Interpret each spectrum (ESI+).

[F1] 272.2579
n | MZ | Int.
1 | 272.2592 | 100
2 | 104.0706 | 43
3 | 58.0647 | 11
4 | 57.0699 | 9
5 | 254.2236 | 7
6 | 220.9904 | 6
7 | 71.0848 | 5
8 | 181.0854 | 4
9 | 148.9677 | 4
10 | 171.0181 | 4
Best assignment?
C16H34NO2+; most likely C16H33NO2 as [M+H]+. No structure assigned. Class: Carboxylic acids and derivatives. Confidence 0.92. Retention 8.6 min.
Possible structures (probability): 2-(Dodecyldimethylammonio)acetate, CCCCCCCCCCCC[N+](C)(C)CC(=O)[O-] as [M+H]+: 50%; Dodecyl methacrylate, C=C(C)C(=O)OCCCCCCCCCCCC as [M+NH4]+: 5%; none of these: 45%
Peak assignments: 57.0699 C4H9+; 58.0647 C3H8N+; 71.0848 C5H11+; 104.0706 C4H10NO2+; 272.2592 C16H34NO2+ (precursor)

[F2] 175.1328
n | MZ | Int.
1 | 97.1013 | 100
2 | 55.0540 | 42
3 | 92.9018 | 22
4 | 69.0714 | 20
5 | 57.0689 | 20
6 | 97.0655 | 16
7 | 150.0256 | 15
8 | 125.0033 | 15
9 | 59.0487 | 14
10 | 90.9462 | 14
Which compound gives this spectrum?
Composition C9H19O3+; not identified further. Confidence 0.97. Retention 8.7 min.
Peak assignments: 55.0540 C4H7+; 57.0689 C4H9+; 59.0487 C3H7O+; 97.0655 C6H9O+; 97.1013 C7H13+

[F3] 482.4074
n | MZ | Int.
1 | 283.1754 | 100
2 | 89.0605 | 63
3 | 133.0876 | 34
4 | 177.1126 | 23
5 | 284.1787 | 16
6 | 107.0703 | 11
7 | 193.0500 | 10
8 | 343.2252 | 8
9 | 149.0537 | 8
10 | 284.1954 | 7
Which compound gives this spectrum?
Composition C25H56NO7+; not identified further. Class: Organooxygen compounds. Confidence 1.00. Retention 10.2 min.
Peak assignments: 107.0703 C4H11O3+; 283.1754 C12H27O7+

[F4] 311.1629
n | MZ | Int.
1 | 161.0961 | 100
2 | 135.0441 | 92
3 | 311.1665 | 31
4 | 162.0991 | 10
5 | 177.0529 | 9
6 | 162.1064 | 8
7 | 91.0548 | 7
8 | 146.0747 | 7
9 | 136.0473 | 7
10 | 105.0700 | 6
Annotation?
Best structure, with high confidence: Avobenzone, COc1ccc(C(=O)CC(=O)c2ccc(C(C)(C)C)cc2)cc1 (C20H22O3, [M+H]+). Class: Linear 1,3-diarylpropanoids. Confidence 0.94. Retention 10.7 min.
Possible structures for C20H22O3 [M+H]+ (probability): Avobenzone, COc1ccc(C(=O)CC(=O)c2ccc(C(C)(C)C)cc2)cc1: 94%; none of these: 6%
Peak assignments: 91.0548 C7H7+; 105.0700 C8H9+; 135.0441 C8H7O2+ methylenedioxybenzyl or methoxybenzoyl; 161.0961 C11H13O+ (*C(=O)c1ccc(C(C)(C)C)cc1); 311.1665 C20H23O3+ (precursor)

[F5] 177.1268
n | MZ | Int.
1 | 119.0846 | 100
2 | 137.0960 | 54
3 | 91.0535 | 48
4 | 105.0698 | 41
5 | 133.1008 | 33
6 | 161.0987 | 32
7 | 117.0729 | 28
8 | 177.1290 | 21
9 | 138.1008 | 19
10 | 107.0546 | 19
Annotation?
Composition C12H17O+; not identified further. Confidence 0.95. Retention 10.8 min.
Peak assignments: 91.0535 C7H7+; 105.0698 C8H9+; 119.0846 C9H11+; 133.1008 C10H13+; 137.0960 C9H13O+; 177.1290 C12H17O+ (precursor)

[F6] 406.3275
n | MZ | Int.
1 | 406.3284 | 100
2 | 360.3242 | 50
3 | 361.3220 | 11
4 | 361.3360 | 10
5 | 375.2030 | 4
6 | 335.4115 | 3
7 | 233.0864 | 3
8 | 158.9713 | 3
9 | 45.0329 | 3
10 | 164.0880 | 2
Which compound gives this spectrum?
C23H45NNaO3+; most likely C23H45NO3 as [M+Na]+. No structure assigned. This ion alone may not settle the call. Confidence 0.92. Retention 11.0 min.
Peak assignments: 45.0329 C2H5O+; 360.3242 C22H43NNaO+; 406.3284 C23H45NNaO3+ (precursor)

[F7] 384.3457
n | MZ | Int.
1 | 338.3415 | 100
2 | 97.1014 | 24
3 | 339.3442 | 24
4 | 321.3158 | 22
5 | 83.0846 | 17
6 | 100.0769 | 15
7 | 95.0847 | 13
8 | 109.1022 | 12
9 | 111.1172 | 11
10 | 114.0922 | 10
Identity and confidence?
C23H46NO3+; most likely C23H45NO3 as [M+H]+. No structure assigned. Confidence 0.98. Retention 11.2 min.
Peak assignments: 83.0846 C6H11+; 95.0847 C7H11+; 97.1014 C7H13+; 111.1172 C8H15+; 114.0922 C6H12NO+; 321.3158 C22H41O+; 338.3415 C22H44NO+

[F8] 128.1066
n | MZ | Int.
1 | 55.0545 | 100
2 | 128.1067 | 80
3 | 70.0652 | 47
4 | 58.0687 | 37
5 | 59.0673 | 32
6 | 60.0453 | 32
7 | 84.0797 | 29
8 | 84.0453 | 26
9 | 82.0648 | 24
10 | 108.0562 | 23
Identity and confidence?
Composition C7H14NO+; not identified further. Confidence 0.97. Retention 12.5 min.
Peak assignments: 55.0545 C4H7+; 60.0453 C2H6NO+; 70.0652 C4H8N+; 82.0648 C5H8N+; 84.0453 C4H6NO+; 128.1067 C7H14NO+ (precursor)

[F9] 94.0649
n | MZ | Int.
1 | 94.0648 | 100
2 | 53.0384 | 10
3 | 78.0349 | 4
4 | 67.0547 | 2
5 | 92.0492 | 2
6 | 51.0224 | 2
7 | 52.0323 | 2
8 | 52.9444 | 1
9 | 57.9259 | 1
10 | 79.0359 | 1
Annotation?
Composition C6H8N+; not identified further. Class: Pyridines and derivatives. Confidence 1.00. Retention 13.1 min.
Peak assignments: 51.0224 C4H3+; 53.0384 C4H5+; 67.0547 C5H7+; 94.0648 C6H8N+ (precursor)

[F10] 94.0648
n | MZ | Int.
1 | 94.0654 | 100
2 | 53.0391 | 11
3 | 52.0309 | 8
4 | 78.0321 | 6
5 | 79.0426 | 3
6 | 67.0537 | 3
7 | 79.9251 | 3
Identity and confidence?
Composition C6H8N+; not identified further. Class: Pyridines and derivatives. Confidence 1.00. Retention 14.9 min.
Peak assignments: 53.0391 C4H5+; 67.0537 C5H7+; 94.0654 C6H8N+ (precursor)

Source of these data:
Mass spectrometer: UHPLC-ESI-MS qTof
This injection: run type: blank
Data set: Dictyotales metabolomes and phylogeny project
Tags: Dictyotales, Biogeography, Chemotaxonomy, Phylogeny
